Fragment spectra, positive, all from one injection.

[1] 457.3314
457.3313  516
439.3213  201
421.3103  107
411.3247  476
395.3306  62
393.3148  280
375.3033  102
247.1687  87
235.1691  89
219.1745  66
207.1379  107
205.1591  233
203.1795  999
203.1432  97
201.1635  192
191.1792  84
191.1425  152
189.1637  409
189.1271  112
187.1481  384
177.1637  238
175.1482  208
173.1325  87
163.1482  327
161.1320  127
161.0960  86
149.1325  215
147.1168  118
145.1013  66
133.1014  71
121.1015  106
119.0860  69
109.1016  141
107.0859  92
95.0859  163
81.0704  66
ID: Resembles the [M+H]+ spectrum of Maslinic acid (CC1(C)CCC2(C(=O)O)CCC3(C)C(=CCC4C5(C)CC(O)C(O)C(C)(C)C5CCC43C)C2C1, m/z 473.3625); the precursor differs by -CH4. Ion C29H45O4+, neutral C29H44O4. The scaffold is a hypothesis. Observed at 429 s.
Assigned peaks: 457.3313 C29H45O4+ precursor; 421.3103 C29H41O2+ loss of 2 H2O; 411.3247 C28H43O2+ loss of CH2O2; 393.3148 C28H41O+ loss of CH2O2 + H2O; 375.3033 C28H39+ loss of CH6O4; 219.1745 C15H23O+; 205.1591 C14H21O+; 203.1795 C15H23+; 203.1432 C14H19O+; 201.1635 C15H21+; 191.1792 C14H23+; 191.1425 C13H19O+; 189.1637 C14H21+; 189.1271 C13H17O+; 187.1481 C14H19+; 177.1637 C13H21+; 175.1482 C13H19+; 173.1325 C13H17+; 163.1482 C12H19+; 161.1320 C12H17+; 149.1325 C11H17+; 147.1168 C11H15+; 145.1013 C11H13+; 133.1014 C10H13+; 121.1015 C9H13+; 119.0860 C9H11+; 109.1016 C8H13+; 107.0859 C8H11+; 95.0859 C7H11+

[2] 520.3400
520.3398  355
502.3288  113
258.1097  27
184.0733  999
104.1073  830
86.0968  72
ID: Lipid: LPC 18:2 (C26H50NO7P, [M+H]+). Observed at 429 s.
Assigned peaks: 520.3398 C26H51NO7P+ precursor; 502.3288 C26H49NO6P+ loss of H2O; 184.0733 C5H15NO4P+; 104.1073 C5H14NO+; 86.0968 C5H12N+

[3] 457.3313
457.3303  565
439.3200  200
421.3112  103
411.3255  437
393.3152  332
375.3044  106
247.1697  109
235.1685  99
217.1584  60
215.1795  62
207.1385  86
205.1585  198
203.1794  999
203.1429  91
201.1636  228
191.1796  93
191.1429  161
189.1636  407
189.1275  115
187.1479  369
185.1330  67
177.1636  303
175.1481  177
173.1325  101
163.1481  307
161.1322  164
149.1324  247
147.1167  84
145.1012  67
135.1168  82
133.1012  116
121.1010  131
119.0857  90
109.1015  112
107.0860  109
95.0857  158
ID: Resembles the [M+H]+ spectrum of Maslinic acid (CC1(C)CCC2(C(=O)O)CCC3(C)C(=CCC4C5(C)CC(O)C(O)C(C)(C)C5CCC43C)C2C1, m/z 473.3625); the precursor differs by -CH4. So [M+H]+ of C29H44O4. The formula is firmer than the structure. Observed at 430 s.
Assigned peaks: 457.3303 C29H45O4+ precursor; 421.3112 C29H41O2+ loss of 2 H2O; 411.3255 C28H43O2+ loss of CH2O2; 393.3152 C28H41O+ loss of CH2O2 + H2O; 375.3044 C28H39+ loss of CH6O4; 215.1795 C16H23+; 205.1585 C14H21O+; 203.1794 C15H23+; 203.1429 C14H19O+; 201.1636 C15H21+; 191.1796 C14H23+; 191.1429 C13H19O+; 189.1636 C14H21+; 189.1275 C13H17O+; 187.1479 C14H19+; 185.1330 C14H17+; 177.1636 C13H21+; 175.1481 C13H19+; 173.1325 C13H17+; 163.1481 C12H19+; 161.1322 C12H17+; 149.1324 C11H17+; 147.1167 C11H15+; 145.1012 C11H13+; 135.1168 C10H15+; 133.1012 C10H13+; 121.1010 C9H13+; 119.0857 C9H11+; 109.1015 C8H13+; 107.0860 C8H11+; 95.0857 C7H11+

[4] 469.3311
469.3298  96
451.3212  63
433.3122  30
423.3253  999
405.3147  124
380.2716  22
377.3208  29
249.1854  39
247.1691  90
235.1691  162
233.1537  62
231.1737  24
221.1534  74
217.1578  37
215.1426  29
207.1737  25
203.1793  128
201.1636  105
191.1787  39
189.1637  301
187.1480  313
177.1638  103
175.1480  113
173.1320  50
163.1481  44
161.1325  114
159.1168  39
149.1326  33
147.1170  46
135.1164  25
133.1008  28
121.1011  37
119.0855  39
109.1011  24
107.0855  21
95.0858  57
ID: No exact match. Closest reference: Hederagenin, CC1(C)CCC2(C(=O)O)CCC3(C)C(=CCC4C5(C)CCC(O)C(C)(CO)C5CCC43C)C2C1 ([M+H]+ 473.3625), shifted by -4.0313 (-H4). Formula C30H44O4, [M+H]+. Treat the relationship as a lead only. Observed at 430 s.
Assigned peaks: 469.3298 C30H45O4+ precursor; 451.3212 C30H43O3+ loss of H2O; 433.3122 C30H41O2+ loss of 2 H2O; 423.3253 C29H43O2+ loss of CH2O2; 405.3147 C29H41O+ loss of CH2O2 + H2O; 247.1691 C16H23O2+; 217.1578 C15H21O+; 215.1426 C15H19O+; 207.1737 C14H23O+; 203.1793 C15H23+; 201.1636 C15H21+; 191.1787 C14H23+; 189.1637 C14H21+; 187.1480 C14H19+; 177.1638 C13H21+; 175.1480 C13H19+; 173.1320 C13H17+; 163.1481 C12H19+; 161.1325 C12H17+; 159.1168 C12H15+; 149.1326 C11H17+; 147.1170 C11H15+; 135.1164 C10H15+; 133.1008 C10H13+; 121.1011 C9H13+; 119.0855 C9H11+; 109.1011 C8H13+; 107.0855 C8H11+; 95.0858 C7H11+

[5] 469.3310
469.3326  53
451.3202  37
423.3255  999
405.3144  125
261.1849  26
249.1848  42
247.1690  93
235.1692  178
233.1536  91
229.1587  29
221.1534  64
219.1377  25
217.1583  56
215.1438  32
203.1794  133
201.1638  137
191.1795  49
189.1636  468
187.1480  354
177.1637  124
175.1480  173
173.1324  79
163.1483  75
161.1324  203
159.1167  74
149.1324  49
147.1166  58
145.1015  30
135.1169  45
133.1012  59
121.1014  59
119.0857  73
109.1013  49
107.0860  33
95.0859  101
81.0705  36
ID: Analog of Hederagenin (CC1(C)CCC2(C(=O)O)CCC3(C)C(=CCC4C5(C)CCC(O)C(C)(CO)C5CCC43C)C2C1); mass difference -4.0313, -H4. Ion C30H45O4+, neutral C30H44O4. Most simply four fewer hydrogens (two more double bonds or rings), position undetermined. Treat the relationship as a lead only. Observed at 431 s.
Assigned peaks: 469.3326 C30H45O4+ precursor; 451.3202 C30H43O3+ loss of H2O; 423.3255 C29H43O2+ loss of CH2O2; 405.3144 C29H41O+ loss of CH2O2 + H2O; 247.1690 C16H23O2+; 217.1583 C15H21O+; 215.1438 C15H19O+; 203.1794 C15H23+; 201.1638 C15H21+; 191.1795 C14H23+; 189.1636 C14H21+; 187.1480 C14H19+; 177.1637 C13H21+; 175.1480 C13H19+; 173.1324 C13H17+; 163.1483 C12H19+; 161.1324 C12H17+; 159.1167 C12H15+; 149.1324 C11H17+; 147.1166 C11H15+; 145.1015 C11H13+; 135.1169 C10H15+; 133.1012 C10H13+; 121.1014 C9H13+; 119.0857 C9H11+; 109.1013 C8H13+; 107.0860 C8H11+; 95.0859 C7H11+; 81.0705 C6H9+

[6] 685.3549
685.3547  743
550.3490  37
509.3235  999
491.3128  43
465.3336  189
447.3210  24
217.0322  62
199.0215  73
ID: Ion C36H54NaO11+, likely [M+Na]+ of C36H54O11; structure open. (p = 0.99). Observed at 432 s.
Assigned peaks: 685.3547 C36H54NaO11+ precursor; 509.3235 C30H46NaO5+ loss of C6H8O6; 491.3128 C30H44NaO4+ loss of C6H10O7; 465.3336 C29H46NaO3+; 217.0322 C6H10NaO7+; 199.0215 C6H8NaO6+

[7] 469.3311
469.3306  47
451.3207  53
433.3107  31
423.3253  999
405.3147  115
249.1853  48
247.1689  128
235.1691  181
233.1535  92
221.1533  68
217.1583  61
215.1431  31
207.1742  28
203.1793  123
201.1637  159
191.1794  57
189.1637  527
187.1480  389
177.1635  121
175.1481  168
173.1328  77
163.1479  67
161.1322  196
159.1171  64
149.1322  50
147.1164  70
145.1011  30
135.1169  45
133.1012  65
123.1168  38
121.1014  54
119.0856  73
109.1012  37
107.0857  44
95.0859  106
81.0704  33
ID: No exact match. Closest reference: Hederagenin, CC1(C)CCC2(C(=O)O)CCC3(C)C(=CCC4C5(C)CCC(O)C(C)(CO)C5CCC43C)C2C1 ([M+H]+ 473.3625), shifted by -4.0313 (-H4). So [M+H]+ of C30H44O4. Likely change: four fewer hydrogens (two more double bonds or rings). The formula is firmer than the structure. Observed at 432 s.
Assigned peaks: 469.3306 C30H45O4+ precursor; 451.3207 C30H43O3+ loss of H2O; 433.3107 C30H41O2+ loss of 2 H2O; 423.3253 C29H43O2+ loss of CH2O2; 405.3147 C29H41O+ loss of CH2O2 + H2O; 247.1689 C16H23O2+; 217.1583 C15H21O+; 215.1431 C15H19O+; 207.1742 C14H23O+; 203.1793 C15H23+; 201.1637 C15H21+; 191.1794 C14H23+; 189.1637 C14H21+; 187.1480 C14H19+; 177.1635 C13H21+; 175.1481 C13H19+; 173.1328 C13H17+; 163.1479 C12H19+; 161.1322 C12H17+; 159.1171 C12H15+; 149.1322 C11H17+; 147.1164 C11H15+; 145.1011 C11H13+; 135.1169 C10H15+; 133.1012 C10H13+; 123.1168 C9H15+; 121.1014 C9H13+; 119.0856 C9H11+; 109.1012 C8H13+; 107.0857 C8H11+; 95.0859 C7H11+; 81.0704 C6H9+

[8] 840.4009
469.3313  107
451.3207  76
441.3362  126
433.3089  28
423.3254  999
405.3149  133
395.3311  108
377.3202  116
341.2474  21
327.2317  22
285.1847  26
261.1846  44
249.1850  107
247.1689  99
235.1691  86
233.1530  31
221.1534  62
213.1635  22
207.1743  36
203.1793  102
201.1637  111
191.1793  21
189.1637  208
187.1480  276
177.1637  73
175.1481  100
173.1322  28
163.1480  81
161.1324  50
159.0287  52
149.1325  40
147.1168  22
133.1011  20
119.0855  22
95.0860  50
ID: Ion C41H62NO17+, likely [M+NH4]+ of C41H58O17; structure open. (p = 0.93). Observed at 432 s.
Possible structures for C41H58O17 [M+NH4]+ (probability): CC1(C)CCC2(C(=O)O)CCC3(C)C(=CCC4C5(C)CCC(OC6OC(C(=O)O)C7OC(O)(C(=O)O)C(OCC(=O)O)OC7C6O)C(C)(C(=O)O)C5CCC43C)C2C1 (in silico) 0.11; other 0.89
Assigned peaks: 469.3313 C30H45O4+; 451.3207 C30H43O3+; 441.3362 C29H45O3+; 423.3254 C29H43O2+; 405.3149 C29H41O+; 395.3311 C28H43O+; 377.3202 C28H41+; 261.1846 C17H25O2+; 249.1850 C16H25O2+; 247.1689 C16H23O2+; 235.1691 C15H23O2+; 221.1534 C14H21O2+; 203.1793 C15H23+; 201.1637 C15H21+; 189.1637 C14H21+; 187.1480 C14H19+; 177.1637 C13H21+; 175.1481 C13H19+; 163.1480 C12H19+; 161.1324 C12H17+; 159.0287 C6H7O5+; 95.0860 C7H11+

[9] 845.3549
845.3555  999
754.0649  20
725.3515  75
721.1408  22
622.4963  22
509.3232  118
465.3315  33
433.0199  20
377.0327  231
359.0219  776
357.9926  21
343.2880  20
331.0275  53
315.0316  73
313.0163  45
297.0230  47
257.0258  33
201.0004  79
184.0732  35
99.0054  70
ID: Ion C41H58NaO17+, likely [M+Na]+ of C41H58O17; structure open. Class: Prenol lipids. (p = 0.92). Observed at 434 s.
Assigned peaks: 845.3555 C41H58NaO17+ precursor; 509.3232 C30H46NaO5+; 377.0327 C11H14NaO13+; 359.0219 C11H12NaO12+; 331.0275 C10H12NaO11+; 315.0316 C10H12NaO10+; 313.0163 C10H10NaO10+; 257.0258 C8H10NaO8+; 201.0004 C5H6NaO7+; 99.0054 C2H4NaO3+

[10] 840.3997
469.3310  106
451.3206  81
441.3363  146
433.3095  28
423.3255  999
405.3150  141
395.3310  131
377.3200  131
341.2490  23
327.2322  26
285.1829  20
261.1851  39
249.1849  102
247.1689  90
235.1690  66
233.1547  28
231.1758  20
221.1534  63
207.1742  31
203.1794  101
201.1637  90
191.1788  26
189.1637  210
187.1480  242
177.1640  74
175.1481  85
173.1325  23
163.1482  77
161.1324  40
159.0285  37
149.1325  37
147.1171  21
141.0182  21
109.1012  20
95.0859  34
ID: Ion C41H62NO17+, likely [M+NH4]+ of C41H58O17; structure open. (p = 0.93). Observed at 435 s.
Possible structures for C41H58O17 [M+NH4]+ (probability): CC1(C)CCC2(C(=O)O)CCC3(C)C(=CCC4C5(C)CCC(OC6OC(C(=O)O)C7OC(O)(C(=O)O)C(OCC(=O)O)OC7C6O)C(C)(C(=O)O)C5CCC43C)C2C1 (in silico) 0.11; other 0.89
Assigned peaks: 469.3310 C30H45O4+; 451.3206 C30H43O3+; 441.3363 C29H45O3+; 423.3255 C29H43O2+; 405.3150 C29H41O+; 395.3310 C28H43O+; 377.3200 C28H41+; 249.1849 C16H25O2+; 247.1689 C16H23O2+; 235.1690 C15H23O2+; 221.1534 C14H21O2+; 203.1794 C15H23+; 201.1637 C15H21+; 189.1637 C14H21+; 187.1480 C14H19+; 177.1640 C13H21+; 175.1481 C13H19+; 163.1482 C12H19+; 161.1324 C12H17+

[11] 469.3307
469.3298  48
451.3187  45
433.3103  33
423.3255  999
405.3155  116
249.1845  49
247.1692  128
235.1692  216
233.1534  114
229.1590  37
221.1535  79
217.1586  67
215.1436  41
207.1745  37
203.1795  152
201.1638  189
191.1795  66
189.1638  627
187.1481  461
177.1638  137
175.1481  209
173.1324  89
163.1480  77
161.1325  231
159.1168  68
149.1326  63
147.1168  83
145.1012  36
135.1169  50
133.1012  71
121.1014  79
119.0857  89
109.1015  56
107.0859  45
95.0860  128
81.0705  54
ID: Level 3: related to the [M+H]+ ion of Hederagenin, CC1(C)CCC2(C(=O)O)CCC3(C)C(=CCC4C5(C)CCC(O)C(C)(CO)C5CCC43C)C2C1, with -H4 (-4.0313 Da). Ion C30H45O4+, neutral C30H44O4. Reads as four fewer hydrogens (two more double bonds or rings). Treat the relationship as a lead only. Observed at 435 s.
Assigned peaks: 469.3298 C30H45O4+ precursor; 433.3103 C30H41O2+ loss of 2 H2O; 423.3255 C29H43O2+ loss of CH2O2; 405.3155 C29H41O+ loss of CH2O2 + H2O; 247.1692 C16H23O2+; 217.1586 C15H21O+; 215.1436 C15H19O+; 207.1745 C14H23O+; 203.1795 C15H23+; 201.1638 C15H21+; 191.1795 C14H23+; 189.1638 C14H21+; 187.1481 C14H19+; 177.1638 C13H21+; 175.1481 C13H19+; 173.1324 C13H17+; 163.1480 C12H19+; 161.1325 C12H17+; 159.1168 C12H15+; 149.1326 C11H17+; 147.1168 C11H15+; 145.1012 C11H13+; 135.1169 C10H15+; 133.1012 C10H13+; 121.1014 C9H13+; 119.0857 C9H11+; 109.1015 C8H13+; 107.0859 C8H11+; 95.0860 C7H11+; 81.0705 C6H9+

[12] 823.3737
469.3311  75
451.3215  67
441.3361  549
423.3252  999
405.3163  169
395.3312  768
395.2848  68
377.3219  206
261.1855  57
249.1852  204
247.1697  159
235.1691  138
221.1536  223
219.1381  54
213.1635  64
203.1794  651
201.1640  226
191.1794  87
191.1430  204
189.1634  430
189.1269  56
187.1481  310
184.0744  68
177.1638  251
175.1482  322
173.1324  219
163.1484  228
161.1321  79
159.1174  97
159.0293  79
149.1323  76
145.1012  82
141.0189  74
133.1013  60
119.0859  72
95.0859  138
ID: The ion is C41H59O17+. Another ion of the same compound would help confirm this. (p = 0.90). Observed at 435 s.
Assigned peaks: 469.3311 C30H45O4+; 451.3215 C30H43O3+; 441.3361 C29H45O3+; 423.3252 C29H43O2+; 405.3163 C29H41O+; 395.3312 C28H43O+; 377.3219 C28H41+; 261.1855 C17H25O2+; 249.1852 C16H25O2+; 247.1697 C16H23O2+; 235.1691 C15H23O2+; 221.1536 C14H21O2+; 219.1381 C14H19O2+; 213.1635 C16H21+; 203.1794 C15H23+; 201.1640 C15H21+; 191.1794 C14H23+; 191.1430 C13H19O+; 189.1634 C14H21+; 189.1269 C13H17O+; 187.1481 C14H19+; 177.1638 C13H21+; 175.1482 C13H19+; 173.1324 C13H17+; 163.1484 C12H19+; 161.1321 C12H17+; 159.1174 C12H15+; 159.0293 C6H7O5+; 149.1323 C11H17+; 145.1012 C11H13+; 141.0189 C6H5O4+; 133.1013 C10H13+; 119.0859 C9H11+; 95.0859 C7H11+

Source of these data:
Sample origin: Ctenodon viscidulus
Mass spectrometer: Orbitrap Fusion
Study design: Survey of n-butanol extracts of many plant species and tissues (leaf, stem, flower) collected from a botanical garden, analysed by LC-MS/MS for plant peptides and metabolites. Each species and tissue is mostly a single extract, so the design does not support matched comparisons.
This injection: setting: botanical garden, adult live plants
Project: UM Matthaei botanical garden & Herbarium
Tags: Plant peptides
MassIVE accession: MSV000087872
